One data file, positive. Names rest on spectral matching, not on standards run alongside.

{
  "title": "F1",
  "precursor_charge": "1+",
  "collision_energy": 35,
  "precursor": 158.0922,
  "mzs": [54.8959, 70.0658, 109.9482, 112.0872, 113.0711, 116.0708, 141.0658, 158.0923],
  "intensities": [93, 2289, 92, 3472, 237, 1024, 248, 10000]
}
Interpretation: The ion is C6H12N3O2+. (p = 1.00). Retention 736 s.

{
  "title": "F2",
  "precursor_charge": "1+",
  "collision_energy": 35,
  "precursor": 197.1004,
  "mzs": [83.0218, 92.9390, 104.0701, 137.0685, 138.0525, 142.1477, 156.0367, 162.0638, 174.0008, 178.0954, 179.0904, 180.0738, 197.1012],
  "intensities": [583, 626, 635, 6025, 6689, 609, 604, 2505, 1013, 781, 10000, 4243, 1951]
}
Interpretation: Fragment formulas: 179.0904 C6H12N4NaO+, 138.0525 C5H9NNaO2+, 137.0685 C5H10N2NaO+. Putatively Arginine (C6H14N4O2, [M+Na]+): C(N)(N)=NCCCC(N)C(=O)O. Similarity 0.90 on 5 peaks. Retention 739 s.

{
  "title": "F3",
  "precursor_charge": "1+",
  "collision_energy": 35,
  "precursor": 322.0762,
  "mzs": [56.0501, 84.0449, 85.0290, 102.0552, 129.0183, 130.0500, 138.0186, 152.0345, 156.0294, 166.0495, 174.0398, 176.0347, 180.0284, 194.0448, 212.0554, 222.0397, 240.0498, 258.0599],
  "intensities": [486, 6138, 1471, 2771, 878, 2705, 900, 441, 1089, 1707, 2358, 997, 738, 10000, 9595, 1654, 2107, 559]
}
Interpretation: Fragments: 212.0554 C9H10NO5+, 194.0448 C9H8NO4+. Ion C11H16NO10+, likely [M+H]+ of C11H15NO10; structure open. Likely class: Carboxylic acids and derivatives. (p = 1.00). Retention 746 s.
Structure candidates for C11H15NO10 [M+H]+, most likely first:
- O=C(O)CCC(NC(=O)CC(O)(CC(=O)O)C(=O)O)C(=O)O 0.30
- O=C(O)CCC(NC(=O)C(O)(CC(=O)O)CC(=O)O)C(=O)O 0.23
- NC(CCC(=O)O)C(=O)OC(CC(=O)O)(CC(=O)O)C(=O)O 0.05
- other 0.42

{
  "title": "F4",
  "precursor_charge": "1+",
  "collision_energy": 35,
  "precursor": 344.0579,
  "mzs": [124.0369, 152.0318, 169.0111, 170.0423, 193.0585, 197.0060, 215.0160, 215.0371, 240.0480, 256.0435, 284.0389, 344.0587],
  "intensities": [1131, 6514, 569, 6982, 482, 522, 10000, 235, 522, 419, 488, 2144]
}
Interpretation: Ion C11H15NNaO10+, likely [M+Na]+ of C11H15NO10; structure open. Likely class: Carboxylic acids and derivatives. (p = 0.97). Retention 753 s.
Structure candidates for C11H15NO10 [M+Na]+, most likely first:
- O=C(O)CCC(NC(=O)CC(O)(CC(=O)O)C(=O)O)C(=O)O 0.16
- O=C(O)CCC(NC(=O)C(O)(CC(=O)O)CC(=O)O)C(=O)O 0.05
- NC(CCC(=O)OC(CC(=O)O)(CC(=O)O)C(=O)O)C(=O)O 0.05
- NC(CCC(=O)O)C(=O)OC(CC(=O)O)(CC(=O)O)C(=O)O 0.04
- other 0.70

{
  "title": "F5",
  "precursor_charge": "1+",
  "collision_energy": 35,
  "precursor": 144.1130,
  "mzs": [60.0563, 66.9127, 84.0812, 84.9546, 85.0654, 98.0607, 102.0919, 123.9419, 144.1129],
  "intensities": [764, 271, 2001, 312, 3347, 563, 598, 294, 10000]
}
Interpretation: Fragment formulas: 102.0919 C5H12NO+, 98.0607 C5H8NO+, 85.0654 C5H9O+, 84.0812 C5H10N+. Ion C6H14N3O+, likely [M+H]+ of C6H13N3O; structure open. (p = 0.96). Retention 763 s.
Structure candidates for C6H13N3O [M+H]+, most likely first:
- 2-(4-oxopentyl)guanidine, CC(=O)CCCN=C(N)N 0.28
- other 0.72

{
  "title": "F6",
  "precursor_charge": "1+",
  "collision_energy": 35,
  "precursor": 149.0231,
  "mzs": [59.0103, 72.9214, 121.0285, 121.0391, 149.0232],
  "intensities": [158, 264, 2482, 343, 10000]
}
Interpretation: The ion is C8H5O3+. (p = 0.97). Retention 797 s.

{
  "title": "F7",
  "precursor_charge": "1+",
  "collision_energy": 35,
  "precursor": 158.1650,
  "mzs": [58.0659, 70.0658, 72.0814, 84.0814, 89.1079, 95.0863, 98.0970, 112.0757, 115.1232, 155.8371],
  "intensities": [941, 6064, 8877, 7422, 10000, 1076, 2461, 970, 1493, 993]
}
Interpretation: Main product ions: 115.1232 C6H15N2+, 98.0970 C6H12N+, 89.1079 C4H13N2+, 84.0814 C5H10N+, 72.0814 C4H10N+, 70.0658 C4H8N+. Ion C8H20N3+, likely [M+H]+ of C8H19N3; structure open. Likely class: Organonitrogen compounds. (p = 0.96). Retention 859 s.
Structure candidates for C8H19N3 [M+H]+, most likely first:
- NCC=CCNCCCCN (in silico) 0.15
- CNCCCNCC=CCN (in silico) 0.03
- other 0.82

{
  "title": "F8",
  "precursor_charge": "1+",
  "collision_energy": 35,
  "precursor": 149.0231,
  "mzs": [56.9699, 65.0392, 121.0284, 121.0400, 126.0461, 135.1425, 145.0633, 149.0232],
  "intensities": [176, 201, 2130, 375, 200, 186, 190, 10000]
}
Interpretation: The ion is C8H5O3+. (p = 1.00). Retention 869 s.

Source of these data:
Species: Mus musculus
Instrument: Thermo Q Exactive Orbitrap
Material: placenta
Genotype: wild type
Method: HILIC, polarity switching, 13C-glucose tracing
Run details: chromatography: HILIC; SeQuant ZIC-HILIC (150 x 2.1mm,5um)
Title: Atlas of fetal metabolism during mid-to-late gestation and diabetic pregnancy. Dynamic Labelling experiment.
